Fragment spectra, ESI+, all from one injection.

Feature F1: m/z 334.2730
(334.2734 100) C21H36NO2+ precursor;
(91.0541 49) C7H7+;
(242.2115 25) C14H28NO2+;
(58.0655 15) C3H8N+;
(243.2143 5);
(92.0575 5);
(271.2087 4);
(133.1014 4) C10H13+;
(288.2035 4);
(287.1990 4);
(81.0699 3) C6H9+;
(95.0854 3) C7H11+;
(270.1931 3);
(289.2193 3);
(107.0855 3) C8H11+;
(147.1167 3) C11H15+;
(121.1026 2);
(317.2153 2)
C21H36NO2+; most likely C21H36NO2 as [M]+. No structure assigned. Likely class: Benzene and substituted derivatives. Estimated probability 0.93. tR 3.9 min.
Structure candidates for C21H36NO2 [M]+, most likely first: C[N+](C)(CCCCCCCCCCCC(=O)O)Cc1ccccc1 (in silico): 22%; none of these: 78%

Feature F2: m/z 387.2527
(351.2315 100) C24H31O2+;
(323.2362 98) C23H31O+;
(369.2421 89) C24H33O3+;
(353.2472 85);
(209.1324 84) C16H17+;
(227.1429 61) C16H19O+;
(371.2575 60);
(387.2523 58) C24H35O4+ precursor;
(213.1637 48) C16H21+;
(333.2204 44) C24H29O+;
(145.1012 44) C11H13+;
(199.1483 43) C15H19+;
(95.0854 39) C7H11+;
(229.1585 38) C16H21O+;
(107.0855 37) C8H11+;
(159.1167 34) C12H15+;
(352.2351 34);
(157.1010 33) C12H13+
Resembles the [M+H-2H2O]+ spectrum of 3-alpha-7-beta-12-keto (CC(CCC(=O)O)C1CCC2C3C(O)CC4CC(O)CCC4(C)C3CC(=O)C12C, m/z 371.2581); the precursor differs by +O. That gives C24H35O4+. The scaffold is a hypothesis. tR 3.9 min.

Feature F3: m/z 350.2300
(305.2101 100) C19H29O3+;
(125.0976 35);
(269.1892 32) C19H25O+;
(149.1324 31) C11H17+;
(135.1169 27) C10H15+;
(124.0773 26);
(287.1999 23) C19H27O2+;
(229.1947 21) C17H25+;
(259.2049 20) C18H27O+;
(121.1027 19);
(315.1945 18) C20H27O3+;
(241.1949 16) C18H25+;
(231.2105 15) C17H27+;
(107.0867 15);
(95.0854 14) C7H11+;
(153.0909 14) C9H13O2+;
(306.2131 13);
(126.0913 13)
C20H32NO4+; most likely C20H28O4 as [M+NH4]+. No structure assigned. Estimated probability 0.93. tR 4.1 min.

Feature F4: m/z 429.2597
(429.2609 100) C24H38NaO5+ precursor;
(133.0649 32) C9H9O+;
(353.2471 12);
(371.2580 12);
(413.3052 8);
(159.1167 5) C12H15+;
(134.0682 4);
(335.2360 4);
(389.2678 4);
(95.0854 4) C7H11+;
(145.1012 3) C11H13+;
(157.1009 3) C12H13+;
(81.0700 3) C6H9+;
(147.1169 3) C11H15+;
(107.0855 3) C8H11+;
(173.1325 2) C13H17+;
(372.2618 2);
(161.1324 2) C12H17+
C24H38NaO5+; most likely C24H38O5 as [M+Na]+. No structure assigned. Likely class: Steroids and steroid derivatives. Estimated probability 0.99. tR 4.1 min.
Structure candidates for C24H38O5 [M+Na]+, most likely first: 3alpha,6beta,7beta-Trihydroxy-5beta-chol-22-en-24-oic Acid, CC(C=CC(=O)O)C1CCC2C3C(O)C(O)C4CC(O)CCC4(C)C3CCC12C: 9%; 7-Ketodeoxycholic acid, CC(CCC(=O)O)C1CCC2C3C(=O)CC4CC(O)CCC4(C)C3CC(O)C12C: 9%; none of these: 82%

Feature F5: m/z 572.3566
(182.0813 100) C9H12NO3+;
(136.0760 54) C8H10NO+;
(337.2519 48) C24H33O+;
(165.0548 47) C9H9O3+;
(518.3270 39) C33H44NO4+;
(319.2424 28) C24H31+;
(209.1328 21) C16H17+;
(519.3309 16);
(338.2560 15);
(213.1637 14) C16H21+;
(227.1439 14) C16H19O+;
(159.1168 13) C12H15+;
(183.0874 12);
(107.0865 10) C8H11+;
(147.1186 10);
(199.1513 9);
(109.1024 9);
(185.1353 9)
C33H50NO7+; most likely C33H49NO7 as [M+H]+. No structure assigned. Likely class: Steroids and steroid derivatives. Estimated probability 0.94. tR 4.2 min.

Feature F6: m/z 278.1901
(278.1896 100) C20H24N+ precursor;
(91.0542 41) C7H7+;
(105.0699 41) C8H9+;
(233.1323 40) C18H17+;
(117.0700 29) C9H9+;
(199.9902 28);
(149.0252 22);
(81.0700 14) C6H9+;
(95.0854 14) C7H11+;
(97.0658 14);
(67.0544 13) C5H7+;
(181.9794 13);
(191.0884 13);
(234.1392 10) C18H18+•;
(155.0874 10);
(109.1022 10);
(219.0597 9);
(84.0815 9) C5H10N+
Composition C20H24N+; not identified further. Likely class: Dibenzocycloheptenes. Estimated probability 1.00. tR 4.2 min.

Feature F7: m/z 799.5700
(373.2737 100) C24H37O3+;
(355.2630 62) C24H35O2+;
(374.2771 31);
(356.2665 21);
(247.1689 11) C16H23O2+;
(159.1168 8) C12H15+;
(147.1169 7) C11H15+;
(261.1845 7) C17H25O2+;
(213.1640 6) C16H21+;
(107.0855 6) C8H11+;
(337.2520 5) C24H33O+;
(245.1534 5) C16H21O2+;
(145.1014 5) C11H13+;
(211.1483 5) C16H19+;
(161.1324 5) C12H17+;
(133.1012 5) C10H13+;
(199.1483 4) C15H19+;
(119.0857 4)
Composition C48H79O9+; not identified further. Another ion of the same compound would help confirm this. Estimated probability 0.91. tR 4.3 min.

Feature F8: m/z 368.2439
(305.2103 100) C19H29O3+;
(306.2137 25);
(223.1327 20) C13H19O3+;
(287.1996 13) C19H27O2+;
(135.1172 13) C10H15+;
(125.0963 10) C8H13O+;
(149.1326 9) C11H17+;
(229.1950 9) C17H25+;
(368.2455 9) C20H34NO5+ precursor;
(317.2111 9);
(147.1172 8) C11H15+;
(235.1326 7) C14H19O3+;
(95.0854 6) C7H11+;
(271.2056 6) C19H27O+;
(107.0856 6) C8H11+;
(159.1189 6);
(333.2056 5) C20H29O4+;
(121.1027 5)
C20H34NO5+; most likely C20H30O5 as [M+NH4]+. No structure assigned. Estimated probability 0.98. tR 4.4 min.

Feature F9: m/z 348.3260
(348.3260 100) C23H42NO+ precursor;
(91.0542 42) C7H7+;
(256.2631 21) C16H34NO+;
(58.0656 13) C3H8N+;
(257.2663 5);
(224.0997 3);
(303.1997 3);
(92.0584 2)
C23H42NO+; most likely C23H42NO as [M]+. No structure assigned. Likely class: Benzene and substituted derivatives. Estimated probability 0.93. tR 4.4 min.
Structure candidates for C23H42NO [M]+, most likely first: C[N+](C)(CCCCCCCCCCCCCCO)Cc1ccccc1 (in silico): 18%; none of these: 82%

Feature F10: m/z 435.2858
(139.0504 100) C6H7N2O2+;
(435.2856 72) C24H39N2O5+ precursor;
(121.0398 23) C6H5N2O+;
(125.0962 14) C8H13O+;
(97.1012 14) C7H13+;
(417.2749 13) C24H37N2O4+;
(140.0541 7);
(109.1013 6) C8H13+;
(83.0856 6) C6H11+;
(107.0856 6) C8H11+;
(67.0546 5) C5H7+;
(81.0700 5) C6H9+;
(95.0855 5) C7H11+;
(418.2791 4);
(55.0547 4);
(189.1121 4);
(135.1171 3)
C24H39N2O5+; most likely C24H38N2O5 as [M+H]+. No structure assigned. Estimated probability 0.91. tR 4.5 min.

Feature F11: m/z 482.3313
(75.0265 100) C3H7S+;
(428.2983 63) C27H42NOS+;
(92.0527 29) C3H10NS+;
(337.2520 28) C24H33O+;
(429.3017 25);
(319.2415 16) C24H31+;
(174.0949 15) C8H16NOS+;
(446.3083 15) C27H44NO2S+;
(209.1326 12) C16H17+;
(213.1641 12) C16H21+;
(227.1438 9) C16H19O+;
(338.2554 8);
(227.1828 7) C14H27S+;
(199.1482 6) C15H19+;
(107.0857 6) C8H11+;
(320.2505 5);
(159.1167 5) C12H15+;
(147.1172 5) C11H15+
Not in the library, but it fragments like Met-CA (CSCCC(NC(=O)CCC(C)C1CCC2C3C(O)CC4CC(O)CCC4(C)C3CC(O)C12C)C(=O)O) offset by -58.0055 = -C2H2O2. Ion C27H48NO4S+, neutral C27H47NO4S. The link is tentative. tR 4.5 min.

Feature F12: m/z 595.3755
(188.0708 100) C11H10NO2+ (*C(Cc1c[nH]c2ccccc12)C(=O)O);
(205.0974 49) C11H13N2O2+ (*NC(Cc1c[nH]c2ccccc12)C(=O)O);
(337.2521 37) C24H33O+;
(180.1019 26);
(159.0916 23) C10H11N2+ tryptophan immonium;
(319.2415 22) C24H31+;
(541.3433 18) C35H45N2O3+;
(209.1327 12) C16H17+;
(189.0744 12);
(338.2549 11);
(462.2657 11);
(227.1437 11) C16H19O+;
(213.1640 10) C16H21+;
(126.0221 10);
(146.0602 9) C9H8NO+;
(542.3475 8);
(206.1012 7);
(199.1514 7)
Neutral formula C35H50N2O6 ([M+H]+); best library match Trp-CA, SMILES CC(CCC(=O)NC(Cc1c[nH]c2ccccc12)C(=O)O)C1CCC2C3C(O)CC4CC(O)CCC4(C)C3CC(O)C12C. tR 4.6 min.

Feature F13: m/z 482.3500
(411.2893 100) C27H39O3+;
(429.3007 78) C27H41O4+;
(126.0222 61);
(412.2928 39);
(95.0856 32) C7H11+;
(430.3041 28);
(253.1945 23) C19H25+;
(135.1168 20) C10H15+;
(81.0701 20) C6H9+;
(147.1170 19) C11H15+;
(161.1322 19) C12H17+;
(145.1030 17);
(107.0866 16);
(159.1186 16);
(109.1025 14);
(213.1668 13);
(215.1827 13);
(121.1027 12)
C27H48NO6+; most likely C27H44O6 as [M+NH4]+. No structure assigned. Likely class: Steroids and steroid derivatives. Estimated probability 0.97. tR 4.7 min.

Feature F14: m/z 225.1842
(189.1640 100) C14H21+;
(95.0854 73) C7H11+;
(109.1013 73) C8H13+;
(207.1744 67) C14H23O+;
(81.0702 64) C6H9+;
(69.0702 56) C5H9+;
(97.1012 52) C7H13+;
(107.0855 48) C8H11+;
(133.1016 48);
(123.1168 46) C9H15+;
(119.0857 44) C9H11+;
(83.0856 38) C6H11+;
(67.0546 37) C5H7+;
(93.0698 35) C7H9+;
(55.0547 34) C4H7+;
(121.1028 33);
(105.0711 31);
(97.0658 29) C6H9O+
Composition C14H25O2+; not identified further. Estimated probability 1.00. tR 4.7 min.

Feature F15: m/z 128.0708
(128.0708 100) C6H10NO2+ precursor;
(82.0652 98) C5H8N+;
(84.0808 63) C5H10N+;
(84.0445 57) C4H6NO+;
(85.0396 37);
(110.0601 28) C6H8NO+;
(100.0757 23) C5H10NO+;
(87.0553 23);
(86.0065 20);
(83.0857 17);
(55.0547 16) C4H7+;
(110.0247 13);
(83.0498 11) C5H7O+;
(111.9695 10);
(59.0612 9);
(86.0606 9) C4H8NO+;
(57.0341 5) C3H5O+;
(83.0691 5)
Composition C6H10NO2+; not identified further. Estimated probability 0.95. tR 4.7 min.

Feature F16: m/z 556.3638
(166.0863 100) C9H12NO2+;
(120.0809 79) C8H10N+;
(337.2522 52) C24H33O+;
(502.3314 39) C33H44NO3+;
(319.2417 29) C24H31+;
(227.1441 16) C16H19O+;
(338.2614 15) C24H34O+•;
(503.3392 14);
(209.1328 14) C16H17+;
(213.1648 13) C16H21+;
(159.1175 11) C12H15+;
(167.0896 11);
(104.1081 11);
(199.1510 9);
(227.1825 9);
(504.3282 9);
(147.1185 9);
(248.1316 9)
Putatively Phe-CA (C33H49NO6, [M+H]+): C12CC(O)C3(C)C(C(C)CCC(=O)NC(Cc4ccccc4)C(=O)O)CCC3C1C(O)CC1CC(O)CCC12C The isomer Phe-gMCA (CC(CCC(=O)NC(Cc1ccccc1)C(=O)O)C1CCC2C3C(O)C(O)C4CC(O)CCC4(C)C3CCC12C) fits about as well. tR 4.7 min.

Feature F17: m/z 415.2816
(415.2814 100) C24H40NaO4+ precursor;
(357.2788 90) C24H37O2+;
(119.0857 77) C9H11+;
(135.1171 23) C10H15+;
(147.1170 18) C11H15+;
(121.1013 17) C9H13+;
(161.1325 17) C12H17+;
(95.0854 14) C7H11+;
(109.1013 13) C8H13+;
(358.2825 13);
(107.0855 13) C8H11+;
(339.2681 13) C24H35O+;
(81.0701 12);
(175.1484 11) C13H19+;
(149.1328 10) C11H17+;
(215.1796 10) C16H23+;
(133.1013 9) C10H13+;
(120.0904 8)
[M+Na]+ of C24H40O4. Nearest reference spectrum ChenoDeoxyCholic acid, CC(CCC(=O)O)C1CCC2C3C(O)CC4CC(O)CCC4(C)C3CCC12C; the fit is partial, so an isomer is as likely. Ambiguous: CC(CCC(=O)O)C1CCC2C3CCC4C(O)C(O)CCC4(C)C3CCC12C fits too. Class: Lipids and lipid-like molecules / Steroids and steroid derivatives. tR 4.7 min.

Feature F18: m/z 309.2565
(309.2568 100) C23H33+ precursor;
(145.1013 46) C11H13+;
(149.1325 17) C11H17+;
(201.1640 9) C15H21+;
(215.1795 8) C16H23+;
(199.1484 8) C15H19+;
(147.1170 7) C11H15+;
(213.1639 7) C16H21+;
(227.1794 7) C17H23+;
(146.1047 7);
(161.1324 6) C12H17+;
(107.0856 6) C8H11+;
(159.1167 6) C12H15+;
(95.0855 5) C7H11+;
(81.0700 4) C6H9+;
(109.1012 4) C8H13+;
(105.0700 3) C8H9+;
(93.0699 3) C7H9+
Composition C23H33+; not identified further. May be an in-source fragment. Estimated probability 0.92. tR 4.8 min.

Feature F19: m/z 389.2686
(325.2520 100) C23H33O+;
(147.1169 78) C11H15+;
(371.2580 54) C24H35O3+;
(145.1013 39) C11H13+;
(326.2553 31);
(355.2628 29);
(353.2473 28) C24H33O2+;
(309.2566 24) C23H33+;
(149.0233 22);
(372.2612 19);
(307.2410 16);
(213.1638 15) C16H21+;
(161.1323 15) C12H17+;
(199.1482 14) C15H19+;
(159.1168 14) C12H15+;
(335.2362 14) C24H31O+;
(373.2728 12);
(165.1274 11) C11H17O+
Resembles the [M+H-H2O]+ spectrum of 12-Ketolithocholic acid (CC(CCC(=O)O)C1CCC2C3CCC4CC(O)CCC4(C)C3CC(=O)C12C, m/z 373.2737); the precursor differs by +O. That gives C24H37O4+. The formula is firmer than the structure. tR 4.9 min.

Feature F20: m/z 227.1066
(227.1067 100) C15H15O2+ precursor;
(117.0700 37) C9H9+;
(149.0598 28) C9H9O2+;
(91.0542 18) C7H7+;
(121.0649 14) C8H9O+;
(167.0855 8) C13H11+;
(143.0857 8) C11H11+;
(135.0442 6) C8H7O2+;
(129.0700 6) C10H9+;
(212.0833 6) C14H12O2+•;
(131.0858 6) C10H11+;
(123.0443 6) C7H7O2+;
(118.0732 5);
(103.0543 5) C8H7+;
(195.0803 5) C14H11O+;
(97.0285 4) C5H5O2+;
(105.0699 4) C8H9+;
(135.0806 4) C9H11O+
Composition C15H15O2+; not identified further. Estimated probability 1.00. tR 4.9 min.

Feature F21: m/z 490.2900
(104.1070 100) C5H14NO+;
(184.0735 48);
(431.2169 28) C19H37NaO7P+;
(86.0965 18) C5H12N+;
(146.9818 11) C2H5NaO4P+;
(432.2210 8);
(490.2937 7) C22H46NNaO7P+ precursor;
(285.2427 6) C17H33O3+;
(119.0855 5);
(357.2781 5);
(81.0699 5) C6H9+;
(95.0856 4) C7H11+;
(165.0914 4);
(109.1014 4) C8H13+;
(187.1145 4);
(135.1187 3);
(149.0979 3);
(107.0867 3)
[M+Na]+ of LPC 14:0, C22H46NO7P; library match, given at the level the spectrum supports. (lysophosphatidylcholine). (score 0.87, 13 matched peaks). tR 4.9 min.

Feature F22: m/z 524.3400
(184.0735 100) C9H12O4+•;
(104.1070 88) C5H14NO+;
(126.0221 35) C2H8NO3S+;
(86.0966 27) C5H12N+;
(506.3423 25);
(150.0584 21) C5H12NO2S+;
(95.0855 20) C7H11+;
(161.1325 19) C12H17+;
(109.1012 19) C8H13+;
(201.1669 18) C12H25S+;
(132.1020 18) C6H14NO2+;
(107.0855 17) C8H11+;
(81.0698 17) C6H9+;
(135.1171 16) C10H15+;
(165.0910 15) C10H13O2+;
(507.3337 14);
(149.1330 13) C11H17+;
(215.1802 12) C16H23+
Tentative: Met-CDCA (C29H49NO5S, [M+H]+), CSCCC(NC(=O)CCC(C)C1CCC2C3C(O)CC4CC(O)CCC4(C)C3CCC12C)C(=O)O, or a close isomer. tR 5.0 min.

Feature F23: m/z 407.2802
(353.2473 100) C24H33O2+;
(371.2581 65) C24H35O3+;
(95.0854 48) C7H11+;
(126.0221 41);
(354.2510 35);
(335.2362 33) C24H31O+;
(355.2624 29);
(373.2734 22);
(325.2517 21) C23H33O+;
(372.2606 20);
(309.2562 20) C23H33+;
(81.0700 18) C6H9+;
(107.0856 17) C8H11+;
(93.0698 16) C7H9+;
(145.1012 16) C11H13+;
(121.1012 15) C9H13+;
(109.1011 14) C8H13+;
(213.1641 13) C16H21+
C24H39O5+; most likely C24H38O5 as [M+H]+. No structure assigned. Estimated probability 0.97. tR 5.0 min.

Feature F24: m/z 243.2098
(243.2104 100) C18H27+ precursor;
(81.0700 19) C6H9+;
(95.0855 16) C7H11+;
(147.1169 16) C11H15+;
(135.1170 14) C10H15+;
(149.1325 14) C11H17+;
(187.1482 13) C14H19+;
(133.1013 10) C10H13+;
(107.0856 9) C8H11+;
(161.1324 8) C12H17+;
(109.1012 8) C8H13+;
(121.1012 8) C9H13+;
(57.0703 8) C4H9+;
(173.1329 7) C13H17+;
(201.1641 6) C15H21+;
(93.0708 6) C7H9+;
(105.0700 6) C8H9+;
(119.0857 5) C9H11+
Composition C18H27+; not identified further. Estimated probability 1.00. tR 5.0 min.

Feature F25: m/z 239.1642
(109.1012 100) C8H13+;
(69.0702 70) C5H9+;
(221.1537 59) C14H21O2+;
(95.0865 52) C7H11+;
(81.0700 35) C6H9+;
(153.0910 28) C9H13O2+;
(123.1168 25) C9H15+;
(165.0910 19) C10H13O2+;
(83.0857 16) C6H11+;
(222.1574 14);
(67.0546 14) C5H7+;
(147.1187 13);
(121.1026 12);
(110.1058 11);
(55.0551 11) C4H7+;
(71.0864 10) C5H11+;
(57.0707 10) C4H9+;
(137.0981 9)
Composition C14H23O3+; not identified further. Estimated probability 1.00. tR 5.1 min.

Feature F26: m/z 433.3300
(119.0857 100) C9H11+;
(397.3104 92) C27H41O2+;
(59.0496 39) C3H7O+;
(398.3130 31);
(109.1014 28) C8H13+;
(95.0854 28) C7H11+;
(81.0700 25) C6H9+;
(415.3228 24) C27H43O3+;
(149.0963 24) C10H13O+;
(89.0597 22);
(107.0866 22);
(357.2781 21) C24H37O2+;
(147.1171 21) C11H15+;
(120.0891 20);
(159.1172 20) C12H15+;
(145.1011 20) C11H13+;
(135.0824 18);
(97.1021 17) C7H13+
Composition C27H45O4+; not identified further. Likely class: Steroids and steroid derivatives. Estimated probability 1.00. tR 5.3 min.
Structure candidates, most likely first: 3beta,4beta-dihydroxycholest-5-en-26-oate, CC(CCCC(C)C1CCC2C3CC=C4C(O)C(O)CCC4(C)C3CCC12C)C(=O)O as [M+H]+: 5%; trihydroxycholestanoic acid, CC(CCCC(C)C1CCC2C3C(O)CC4CC(O)CCC4(C)C3CC(O)C12C)C(=O)O as [M+H-H2O]+: 4%; CC(CCCC(C)C1CC(O)C2C3C(O)CC4CC(O)CCC4(C)C3CCC12C)C(=O)O as [M+H-H2O]+: 3%; CC(CCCC(C)C1C(O)CC2C3C(O)CC4CC(O)CCC4(C)C3CCC21C)C(=O)O as [M+H-H2O]+: 3%; none of these: 85%

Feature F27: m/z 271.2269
(113.0962 100) C7H13O+;
(85.1013 97) C6H13+;
(95.0855 67) C7H11+;
(97.1012 51) C7H13+;
(57.0703 50) C4H9+;
(69.0702 48) C5H9+;
(81.0701 45) C6H9+;
(271.2266 45) C16H31O3+ precursor;
(83.0857 45) C6H11+;
(109.1012 40) C8H13+;
(217.1952 34) C16H25+;
(107.0856 27);
(123.1169 23) C9H15+;
(111.1170 22) C8H15+;
(121.1013 21);
(133.1014 21) C10H13+;
(67.0545 21) C5H7+;
(135.1170 18)
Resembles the [M+H-H2O]+ spectrum of 9,10-Dihydroxystearic acid (CCCCCCCCC(O)C(O)CCCCCCCC(=O)O, m/z 299.2581); the precursor differs by -C2H4. That gives C16H31O3+. The link is tentative. tR 5.3 min.

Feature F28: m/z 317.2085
(317.2086 100) C18H30NaO3+ precursor;
(71.0858 31) C5H11+;
(99.0805 17) C6H11O+;
(149.0963 14) C10H13O+;
(119.0856 14) C9H11+;
(109.1014 13) C8H13+;
(81.0700 12) C6H9+;
(151.1119 10) C10H15O+;
(271.2054 10);
(95.0857 10) C7H11+;
(117.0699 9) C9H9+;
(69.0702 9) C5H9+;
(121.1014 8) C9H13+;
(93.0699 8) C7H9+;
(169.1012 8) C13H13+;
(133.1014 8) C10H13+;
(145.1014 8) C11H13+;
(187.1149 7)
C18H30NaO3+; most likely C18H30O3 as [M+Na]+. No structure assigned. Estimated probability 0.76. tR 5.3 min.

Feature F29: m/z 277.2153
(81.0700 100) C6H9+;
(95.0856 92) C7H11+;
(93.0698 70) C7H9+;
(67.0545 70) C5H7+;
(121.1014 60) C9H13+;
(109.1013 59) C8H13+;
(107.0856 53) C8H11+;
(69.0702 49) C5H9+;
(135.1171 43) C10H15+;
(133.1013 43) C10H13+;
(105.0699 41) C8H9+;
(91.0543 36) C7H7+;
(79.0544 36) C6H7+;
(151.1120 34) C10H15O+;
(147.1169 32) C11H15+;
(149.1326 32) C11H17+;
(235.1693 31);
(123.1170 31) C9H15+
Lipid FA 18:4 (C18H28O2, [M+H]+), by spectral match. Belongs to fatty acid. tR 5.3 min.

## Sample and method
Organism or sample type: Mus musculus
Mass spectrometer: Q Exactive
Study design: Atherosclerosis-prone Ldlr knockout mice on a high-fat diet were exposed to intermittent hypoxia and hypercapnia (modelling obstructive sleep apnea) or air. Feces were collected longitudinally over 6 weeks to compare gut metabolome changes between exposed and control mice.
Genotype: Ldlr knockout
Treatment: air (control)
Time: age 14.5 weeks
Medium: high-fat diet
Health: healthy
Method: RPLC positive mode Q Exactive
Material: feces
Data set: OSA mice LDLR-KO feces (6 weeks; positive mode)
